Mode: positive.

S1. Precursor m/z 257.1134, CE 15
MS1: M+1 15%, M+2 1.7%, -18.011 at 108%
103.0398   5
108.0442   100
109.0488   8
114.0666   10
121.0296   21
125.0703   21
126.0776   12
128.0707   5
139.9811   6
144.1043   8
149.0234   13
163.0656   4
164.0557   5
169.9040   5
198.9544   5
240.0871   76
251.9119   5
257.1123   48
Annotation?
Ion formula probably C11H17N2O5+. Estimated probability 0.63. RT 1.6 min.
Structure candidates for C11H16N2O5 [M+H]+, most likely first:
45% 1-(beta-Ribofuranosyl)-1,4-dihydronicotinamide, NC(=O)C1=CN(C2OC(CO)C(O)C2O)C=CC1
4% NC(=O)C1=CN(C2OC(CO)C(O)C2O)CC=C1
4% NC(=O)C1=CC=CN(C2OC(CO)C(O)C2O)C1
47% not listed
Peak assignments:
103.0398 = C4H7O3+
108.0442 = C6H6NO+
121.0296 = C7H5O2+
125.0703 = C6H9N2O+
128.0707 = C6H10NO2+
149.0234 = C8H5O3+
164.0557 = C5H10NO5+
240.0871 = C11H14NO5+
257.1123 = C11H17N2O5+ (precursor)

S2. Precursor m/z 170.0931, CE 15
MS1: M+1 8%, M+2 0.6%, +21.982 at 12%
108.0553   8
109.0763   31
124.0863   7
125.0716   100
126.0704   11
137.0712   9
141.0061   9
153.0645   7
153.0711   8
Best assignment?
Likely formula C7H11N3O2 ([M+H]+, ion C7H12N3O2+). Estimated probability 0.97. RT 0.7 min.
Structure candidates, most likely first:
25% 1-Methyl-L-histidine, Cn1cnc(CC(N)C(=O)O)c1 as [M+H]+
3% 3-methylhistidine, C[n+]1c[nH]cc1CC(N)C(=O)O as [M+H]+
72% not listed
Peak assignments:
108.0553 = C5H6N3+
109.0763 = C6H9N2+
124.0863 = C6H10N3+
125.0716 = C6H9N2O+

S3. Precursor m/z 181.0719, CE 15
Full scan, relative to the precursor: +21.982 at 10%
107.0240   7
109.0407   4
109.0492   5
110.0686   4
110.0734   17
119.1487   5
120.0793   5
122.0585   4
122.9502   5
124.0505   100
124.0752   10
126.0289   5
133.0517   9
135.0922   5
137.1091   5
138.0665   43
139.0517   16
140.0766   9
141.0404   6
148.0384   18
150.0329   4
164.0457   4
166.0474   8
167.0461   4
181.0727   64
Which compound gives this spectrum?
Likely formula C7H8N4O2 ([M+H]+, ion C7H9N4O2+). Estimated probability 0.92. RT 0.9 min.
Structure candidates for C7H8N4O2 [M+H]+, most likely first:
9% Theophylline, Cn1c(=O)c2[nH]cnc2n(C)c1=O
6% Paraxanthine, Cn1c(O)nc2ncn(C)c2c1=O
5% Theobromine, Cn1cnc2c1c(=O)[nH]c(=O)n2C
80% not listed
Peak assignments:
107.0240 = C5H3N2O+
109.0407 = C5H5N2O+
124.0505 = C5H6N3O+
126.0289 = C4H4N3O2+
133.0517 = C6H5N4+
138.0665 = C6H8N3O+
139.0517 = C6H7N2O2+
141.0404 = C4H5N4O2+
164.0457 = C7H6N3O2+
181.0727 = C7H9N4O2+ (precursor)

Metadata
Acquired on: Waters SYNAPT G2-S
